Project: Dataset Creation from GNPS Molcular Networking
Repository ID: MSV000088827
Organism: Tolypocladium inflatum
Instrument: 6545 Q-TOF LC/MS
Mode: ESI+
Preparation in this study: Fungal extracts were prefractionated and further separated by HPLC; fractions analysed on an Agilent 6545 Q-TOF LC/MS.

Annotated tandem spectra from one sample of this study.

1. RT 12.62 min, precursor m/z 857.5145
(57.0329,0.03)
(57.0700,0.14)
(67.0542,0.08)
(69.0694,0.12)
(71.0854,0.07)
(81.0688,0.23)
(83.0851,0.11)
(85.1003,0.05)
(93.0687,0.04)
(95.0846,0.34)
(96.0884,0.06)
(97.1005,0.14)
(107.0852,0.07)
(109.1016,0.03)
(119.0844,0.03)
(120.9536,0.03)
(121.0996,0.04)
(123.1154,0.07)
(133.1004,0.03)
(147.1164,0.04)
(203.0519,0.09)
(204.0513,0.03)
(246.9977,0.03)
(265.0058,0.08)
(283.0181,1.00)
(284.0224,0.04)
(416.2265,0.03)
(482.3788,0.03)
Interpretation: Ion C43H79NaO13P+, likely [M+Na]+ of C43H79O13P; structure open. Likely class: Glycerophospholipids.
Peak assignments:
- 57.0700: C4H9+
- 67.0542: C5H7+
- 69.0694: C5H9+
- 71.0854: C5H11+
- 83.0851: C6H11+
- 85.1003: C6H13+
- 95.0846: C7H11+
- 97.1005: C7H13+
- 107.0852: C8H11+
- 203.0519: C6H12NaO6+
- 283.0181: C6H13NaO9P+

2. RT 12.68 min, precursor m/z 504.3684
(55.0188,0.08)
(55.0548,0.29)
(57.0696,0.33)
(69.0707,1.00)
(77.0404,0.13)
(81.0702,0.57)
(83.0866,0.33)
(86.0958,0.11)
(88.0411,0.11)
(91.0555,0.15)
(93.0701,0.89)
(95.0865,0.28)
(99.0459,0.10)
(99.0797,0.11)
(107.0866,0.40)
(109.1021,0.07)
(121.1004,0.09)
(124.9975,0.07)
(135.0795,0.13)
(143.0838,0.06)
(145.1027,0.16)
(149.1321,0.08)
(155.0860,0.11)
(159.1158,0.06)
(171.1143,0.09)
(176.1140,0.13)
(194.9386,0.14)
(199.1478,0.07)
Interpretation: Ion formula C30H50NO5+; adduct and structure open.
Peak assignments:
- 55.0188: C3H3O+
- 55.0548: C4H7+
- 57.0696: C4H9+
- 69.0707: C5H9+
- 81.0702: C6H9+
- 93.0701: C7H9+
- 95.0865: C7H11+
- 99.0797: C6H11O+
- 109.1021: C8H13+
- 121.1004: C9H13+
- 135.0795: C9H11O+
- 149.1321: C11H17+
- 155.0860: C12H11+
- 199.1478: C15H19+

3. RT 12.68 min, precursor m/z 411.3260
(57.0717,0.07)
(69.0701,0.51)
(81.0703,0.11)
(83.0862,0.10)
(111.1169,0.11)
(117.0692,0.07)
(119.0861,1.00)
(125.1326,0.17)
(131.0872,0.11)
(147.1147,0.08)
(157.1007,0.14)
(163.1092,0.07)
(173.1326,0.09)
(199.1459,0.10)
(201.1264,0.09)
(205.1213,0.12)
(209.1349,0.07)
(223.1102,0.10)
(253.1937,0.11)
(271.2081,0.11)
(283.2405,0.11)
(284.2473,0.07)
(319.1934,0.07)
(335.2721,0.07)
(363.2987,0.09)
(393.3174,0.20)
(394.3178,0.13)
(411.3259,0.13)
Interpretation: Ion formula C28H43O2+; adduct and structure open.
Peak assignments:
- 69.0701: C5H9+
- 81.0703: C6H9+
- 83.0862: C6H11+
- 111.1169: C8H15+
- 117.0692: C9H9+
- 119.0861: C9H11+
- 125.1326: C9H17+
- 157.1007: C12H13+
- 173.1326: C13H17+
- 201.1264: C14H17O+
- 205.1213: C13H17O2+
- 335.2721: C25H35+ (C3H8O2 lost)
- 411.3259: C28H43O2+ (precursor)
Possible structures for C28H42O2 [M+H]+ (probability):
- 2,6-ditert-butyl-4-(3,5-ditert-butyl-4-hydroxyphenyl)phenol, CC(C)(C)c1cc(-c2cc(C(C)(C)C)c(O)c(C(C)(C)C)c2)cc(C(C)(C)C)c1O: 14%
- CC(CCC(C)(OOC(C)(C)C)C(C)(C)c1ccccc1)C(C)(C)c1ccccc1: 4%
- none of these: 82%

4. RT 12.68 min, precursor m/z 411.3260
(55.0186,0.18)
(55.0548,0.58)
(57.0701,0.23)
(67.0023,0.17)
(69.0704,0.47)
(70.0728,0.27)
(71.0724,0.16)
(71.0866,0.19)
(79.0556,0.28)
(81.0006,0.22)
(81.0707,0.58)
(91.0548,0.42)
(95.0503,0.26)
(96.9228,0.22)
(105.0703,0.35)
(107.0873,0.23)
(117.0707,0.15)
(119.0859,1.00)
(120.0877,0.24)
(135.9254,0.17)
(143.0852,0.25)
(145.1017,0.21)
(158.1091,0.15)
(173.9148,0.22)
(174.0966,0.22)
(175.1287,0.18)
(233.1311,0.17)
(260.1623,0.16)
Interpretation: Ion formula C28H43O2+; adduct and structure open.
Peak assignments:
- 55.0186: C3H3O+
- 55.0548: C4H7+
- 57.0701: C4H9+
- 69.0704: C5H9+
- 81.0707: C6H9+
- 91.0548: C7H7+
- 105.0703: C8H9+
- 117.0707: C9H9+
- 119.0859: C9H11+
- 143.0852: C11H11+
- 145.1017: C11H13+
- 158.1091: C12H14+•

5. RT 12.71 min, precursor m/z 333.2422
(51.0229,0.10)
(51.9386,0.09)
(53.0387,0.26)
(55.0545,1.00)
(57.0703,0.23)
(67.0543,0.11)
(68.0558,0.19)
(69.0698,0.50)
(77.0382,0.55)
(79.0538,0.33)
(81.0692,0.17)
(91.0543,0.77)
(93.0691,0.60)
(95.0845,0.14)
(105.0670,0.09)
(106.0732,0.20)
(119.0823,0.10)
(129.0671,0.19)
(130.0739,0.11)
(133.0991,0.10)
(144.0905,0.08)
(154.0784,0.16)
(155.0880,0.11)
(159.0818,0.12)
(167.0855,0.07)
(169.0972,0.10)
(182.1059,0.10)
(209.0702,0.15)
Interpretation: Ion formula C21H33O3+; adduct and structure open.
Peak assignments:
- 51.0229: C4H3+
- 53.0387: C4H5+
- 55.0545: C4H7+
- 57.0703: C4H9+
- 67.0543: C5H7+
- 69.0698: C5H9+
- 77.0382: C6H5+
- 79.0538: C6H7+
- 81.0692: C6H9+
- 91.0543: C7H7+
- 93.0691: C7H9+
- 95.0845: C7H11+
- 154.0784: C12H10+•
- 167.0855: C13H11+

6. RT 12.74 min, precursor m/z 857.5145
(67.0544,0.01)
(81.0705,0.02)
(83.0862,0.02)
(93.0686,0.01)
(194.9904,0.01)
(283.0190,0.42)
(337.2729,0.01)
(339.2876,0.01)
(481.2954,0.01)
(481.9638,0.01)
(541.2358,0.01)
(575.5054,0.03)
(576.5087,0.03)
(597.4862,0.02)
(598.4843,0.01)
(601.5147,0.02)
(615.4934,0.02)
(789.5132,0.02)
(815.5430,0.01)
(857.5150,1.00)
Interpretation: Ion C43H79NaO13P+, likely [M+Na]+ of C43H79O13P; structure open.
Peak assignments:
- 81.0705: C6H9+
- 83.0862: C6H11+
- 283.0190: C6H13NaO9P+
- 575.5054: C37H67O4+
- 601.5147: C37H70NaO4+
- 857.5150: C43H79NaO13P+ (precursor)

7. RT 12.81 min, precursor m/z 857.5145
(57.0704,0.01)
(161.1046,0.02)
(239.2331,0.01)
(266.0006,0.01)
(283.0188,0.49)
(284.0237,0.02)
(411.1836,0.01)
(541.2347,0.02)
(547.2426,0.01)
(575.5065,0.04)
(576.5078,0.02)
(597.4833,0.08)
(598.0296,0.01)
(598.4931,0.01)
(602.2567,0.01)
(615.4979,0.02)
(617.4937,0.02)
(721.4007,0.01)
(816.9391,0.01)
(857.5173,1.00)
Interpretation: Ion C43H79NaO13P+, likely [M+Na]+ of C43H79O13P; structure open. Likely class: Glycerophospholipids.
Peak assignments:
- 283.0188: C6H13NaO9P+
- 857.5173: C43H79NaO13P+ (precursor)

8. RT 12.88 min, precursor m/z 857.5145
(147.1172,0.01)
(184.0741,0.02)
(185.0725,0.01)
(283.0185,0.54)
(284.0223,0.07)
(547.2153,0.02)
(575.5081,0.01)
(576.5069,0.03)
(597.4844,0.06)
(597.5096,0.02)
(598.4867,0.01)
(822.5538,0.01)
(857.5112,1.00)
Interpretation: Ion C43H79NaO13P+, likely [M+Na]+ of C43H79O13P; structure open. Likely class: Glycerophospholipids.
Peak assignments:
- 283.0185: C6H13NaO9P+
- 857.5112: C43H79NaO13P+ (precursor)

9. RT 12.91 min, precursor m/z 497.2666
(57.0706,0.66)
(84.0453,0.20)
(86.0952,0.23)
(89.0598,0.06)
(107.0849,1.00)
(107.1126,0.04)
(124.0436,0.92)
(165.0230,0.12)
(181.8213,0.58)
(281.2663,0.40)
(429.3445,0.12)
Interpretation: No annotation.

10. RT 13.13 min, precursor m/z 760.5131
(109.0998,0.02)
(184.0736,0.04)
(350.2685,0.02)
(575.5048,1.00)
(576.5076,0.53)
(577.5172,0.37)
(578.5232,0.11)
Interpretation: phosphatidylserine; PS 34:2; C40H74NO10P; [M+H]+. Only the total of carbons and double bonds is known.
Peak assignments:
- 575.5048: C37H67O4+
- 577.5172: C37H69O4+

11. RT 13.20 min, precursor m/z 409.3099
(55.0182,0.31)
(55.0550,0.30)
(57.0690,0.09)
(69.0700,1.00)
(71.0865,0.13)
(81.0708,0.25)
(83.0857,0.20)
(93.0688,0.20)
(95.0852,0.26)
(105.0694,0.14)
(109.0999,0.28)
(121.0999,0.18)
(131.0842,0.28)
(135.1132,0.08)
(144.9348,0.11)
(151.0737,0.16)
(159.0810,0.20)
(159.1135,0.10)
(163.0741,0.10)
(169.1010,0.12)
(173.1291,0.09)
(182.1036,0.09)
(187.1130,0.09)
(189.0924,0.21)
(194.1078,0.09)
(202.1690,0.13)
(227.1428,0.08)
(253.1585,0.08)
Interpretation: Ion formula C28H41O2+; adduct and structure open. This ion alone may not settle the call.
Peak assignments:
- 55.0182: C3H3O+
- 55.0550: C4H7+
- 57.0690: C4H9+
- 69.0700: C5H9+
- 71.0865: C5H11+
- 81.0708: C6H9+
- 83.0857: C6H11+
- 95.0852: C7H11+
- 105.0694: C8H9+
- 159.0810: C11H11O+
- 169.1010: C13H13+
- 227.1428: C16H19O+
- 253.1585: C18H21O+

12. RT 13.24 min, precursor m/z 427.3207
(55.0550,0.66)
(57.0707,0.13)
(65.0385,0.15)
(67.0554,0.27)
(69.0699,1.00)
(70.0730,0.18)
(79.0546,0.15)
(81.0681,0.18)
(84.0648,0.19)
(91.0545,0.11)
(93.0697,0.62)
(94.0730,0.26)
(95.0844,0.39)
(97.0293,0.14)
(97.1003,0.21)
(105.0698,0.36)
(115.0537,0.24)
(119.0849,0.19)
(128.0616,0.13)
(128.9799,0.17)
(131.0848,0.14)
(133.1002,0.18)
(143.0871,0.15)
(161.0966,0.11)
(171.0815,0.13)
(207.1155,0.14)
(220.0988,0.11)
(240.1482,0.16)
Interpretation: Ion formula C28H43O3+; adduct and structure open.
Peak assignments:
- 55.0550: C4H7+
- 57.0707: C4H9+
- 65.0385: C5H5+
- 69.0699: C5H9+
- 79.0546: C6H7+
- 91.0545: C7H7+
- 93.0697: C7H9+
- 97.0293: C5H5O2+
- 97.1003: C7H13+
- 105.0698: C8H9+
- 115.0537: C9H7+
- 119.0849: C9H11+
- 128.0616: C10H8+•
- 131.0848: C10H11+
- 133.1002: C10H13+
- 161.0966: C11H13O+

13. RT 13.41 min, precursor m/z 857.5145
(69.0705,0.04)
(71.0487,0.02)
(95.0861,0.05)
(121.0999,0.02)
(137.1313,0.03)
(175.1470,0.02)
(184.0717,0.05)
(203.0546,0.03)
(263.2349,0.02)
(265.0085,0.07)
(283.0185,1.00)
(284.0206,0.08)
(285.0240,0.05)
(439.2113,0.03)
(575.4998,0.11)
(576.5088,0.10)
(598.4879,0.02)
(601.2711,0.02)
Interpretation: Ion C43H79NaO13P+, likely [M+Na]+ of C43H79O13P; structure open. Likely class: Glycerophospholipids.
Peak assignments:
- 69.0705: C5H9+
- 95.0861: C7H11+
- 265.0085: C6H11NaO8P+
- 283.0185: C6H13NaO9P+
- 575.4998: C35H68NaO4+

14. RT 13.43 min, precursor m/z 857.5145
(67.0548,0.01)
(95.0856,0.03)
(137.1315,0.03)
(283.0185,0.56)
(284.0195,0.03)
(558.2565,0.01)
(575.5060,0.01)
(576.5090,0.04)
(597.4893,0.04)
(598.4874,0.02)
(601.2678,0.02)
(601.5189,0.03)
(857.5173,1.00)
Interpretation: Ion C43H79NaO13P+, likely [M+Na]+ of C43H79O13P; structure open. Likely class: Glycerophospholipids.
Peak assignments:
- 95.0856: C7H11+
- 137.1315: C10H17+
- 283.0185: C6H13NaO9P+
- 597.4893: C39H65O4+
- 601.5189: C39H69O4+
- 857.5173: C43H79NaO13P+ (precursor)

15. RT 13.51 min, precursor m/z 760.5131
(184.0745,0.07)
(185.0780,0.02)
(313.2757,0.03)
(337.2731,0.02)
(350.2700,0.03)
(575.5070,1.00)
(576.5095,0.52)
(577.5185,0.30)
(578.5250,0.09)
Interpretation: [M+H]+ of PS 34:2, C40H74NO10P (rule-based lipid annotation).
Peak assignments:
- 576.5095: C33H71NO4P+
- 577.5185: C37H69O4+

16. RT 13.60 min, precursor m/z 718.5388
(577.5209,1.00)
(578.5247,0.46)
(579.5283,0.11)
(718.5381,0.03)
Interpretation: phosphatidylethanolamine; PE 34:1; C39H76NO8P; [M+H]+.
Peak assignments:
- 577.5209: C37H69O4+
- 718.5381: C39H77NO8P+ (precursor)

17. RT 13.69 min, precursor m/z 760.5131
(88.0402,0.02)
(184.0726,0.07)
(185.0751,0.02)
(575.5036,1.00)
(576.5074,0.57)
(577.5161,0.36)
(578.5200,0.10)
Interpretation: [M+H]+ of PS 34:2, C40H74NO10P (rule-based lipid annotation).
Peak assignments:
- 575.5036: C37H67O4+

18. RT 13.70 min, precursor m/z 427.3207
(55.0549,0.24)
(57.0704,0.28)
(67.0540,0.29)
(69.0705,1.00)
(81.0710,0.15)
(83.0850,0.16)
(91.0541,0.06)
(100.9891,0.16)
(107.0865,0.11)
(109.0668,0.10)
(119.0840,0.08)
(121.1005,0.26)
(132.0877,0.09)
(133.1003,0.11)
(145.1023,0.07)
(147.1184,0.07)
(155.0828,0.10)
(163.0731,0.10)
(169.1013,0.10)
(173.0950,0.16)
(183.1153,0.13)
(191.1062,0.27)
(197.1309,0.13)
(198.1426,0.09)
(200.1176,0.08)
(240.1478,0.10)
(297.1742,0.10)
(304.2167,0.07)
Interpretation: Ion formula C28H43O3+; adduct and structure open.
Peak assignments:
- 55.0549: C4H7+
- 57.0704: C4H9+
- 67.0540: C5H7+
- 69.0705: C5H9+
- 83.0850: C6H11+
- 91.0541: C7H7+
- 107.0865: C8H11+
- 121.1005: C9H13+
- 133.1003: C10H13+
- 169.1013: C13H13+
- 191.1062: C12H15O2+

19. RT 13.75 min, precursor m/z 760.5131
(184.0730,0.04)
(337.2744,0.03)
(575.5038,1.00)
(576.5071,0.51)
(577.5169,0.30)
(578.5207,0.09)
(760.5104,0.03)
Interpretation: PS 34:2, C40H74NO10P, [M+H]+; phosphatidylserine by its class-specific fragments. Sum composition; the individual chains are not resolved.
Peak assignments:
- 575.5038: C37H67O4+
- 760.5104: C40H75NO10P+ (precursor)

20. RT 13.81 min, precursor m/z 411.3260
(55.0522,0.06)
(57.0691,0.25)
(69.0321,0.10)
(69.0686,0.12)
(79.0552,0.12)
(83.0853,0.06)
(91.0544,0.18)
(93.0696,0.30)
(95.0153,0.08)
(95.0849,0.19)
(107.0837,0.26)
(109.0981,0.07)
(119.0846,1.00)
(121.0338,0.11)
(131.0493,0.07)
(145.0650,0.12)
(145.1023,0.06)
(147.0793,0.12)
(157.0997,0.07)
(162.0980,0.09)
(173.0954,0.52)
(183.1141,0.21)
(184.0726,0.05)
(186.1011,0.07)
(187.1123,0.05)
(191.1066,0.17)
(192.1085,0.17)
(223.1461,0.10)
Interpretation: Ion formula C28H43O2+; adduct and structure open.
Peak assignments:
- 57.0691: C4H9+
- 79.0552: C6H7+
- 83.0853: C6H11+
- 91.0544: C7H7+
- 93.0696: C7H9+
- 95.0849: C7H11+
- 119.0846: C9H11+
- 131.0493: C9H7O+
- 145.0650: C10H9O+
- 173.0954: C12H13O+
- 187.1123: C13H15O+
- 191.1066: C12H15O2+

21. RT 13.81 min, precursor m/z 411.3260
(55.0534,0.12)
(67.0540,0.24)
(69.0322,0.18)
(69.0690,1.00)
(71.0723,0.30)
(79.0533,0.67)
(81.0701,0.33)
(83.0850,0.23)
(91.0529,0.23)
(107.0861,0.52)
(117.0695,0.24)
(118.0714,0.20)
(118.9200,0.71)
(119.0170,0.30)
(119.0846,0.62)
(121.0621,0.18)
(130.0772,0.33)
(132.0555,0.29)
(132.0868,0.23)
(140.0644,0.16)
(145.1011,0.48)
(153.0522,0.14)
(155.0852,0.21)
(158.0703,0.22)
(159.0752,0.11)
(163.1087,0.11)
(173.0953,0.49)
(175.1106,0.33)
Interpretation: Ion formula C28H43O2+; adduct and structure open.
Peak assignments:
- 55.0534: C4H7+
- 67.0540: C5H7+
- 69.0690: C5H9+
- 79.0533: C6H7+
- 81.0701: C6H9+
- 83.0850: C6H11+
- 107.0861: C8H11+
- 117.0695: C9H9+
- 119.0846: C9H11+
- 130.0772: C10H10+•
- 145.1011: C11H13+
- 155.0852: C12H11+
- 173.0953: C12H13O+

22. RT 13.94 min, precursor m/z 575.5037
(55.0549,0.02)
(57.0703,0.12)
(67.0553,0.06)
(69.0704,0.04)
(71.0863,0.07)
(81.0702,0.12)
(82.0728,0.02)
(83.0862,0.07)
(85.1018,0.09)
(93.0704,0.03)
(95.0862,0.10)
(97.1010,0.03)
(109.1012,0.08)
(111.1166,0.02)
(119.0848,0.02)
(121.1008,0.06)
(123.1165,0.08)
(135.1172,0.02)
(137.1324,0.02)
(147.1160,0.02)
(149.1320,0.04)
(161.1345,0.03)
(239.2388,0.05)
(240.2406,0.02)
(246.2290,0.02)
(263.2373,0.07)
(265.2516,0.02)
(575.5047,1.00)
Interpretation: Ion C37H67O4+, likely [M+H-H2O]+ of C37H68O5; structure open. Likely class: Glycerolipids.
Peak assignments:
- 55.0549: C4H7+
- 57.0703: C4H9+
- 69.0704: C5H9+
- 71.0863: C5H11+
- 81.0702: C6H9+
- 83.0862: C6H11+
- 85.1018: C6H13+
- 93.0704: C7H9+
- 95.0862: C7H11+
- 97.1010: C7H13+
- 109.1012: C8H13+
- 111.1166: C8H15+
- 119.0848: C9H11+
- 121.1008: C9H13+
- 123.1165: C9H15+
- 135.1172: C10H15+
- 137.1324: C10H17+
- 147.1160: C11H15+
- 149.1320: C11H17+
- 263.2373: C18H31O+
- 265.2516: C18H33O+
- 575.5047: C37H67O4+ (precursor)
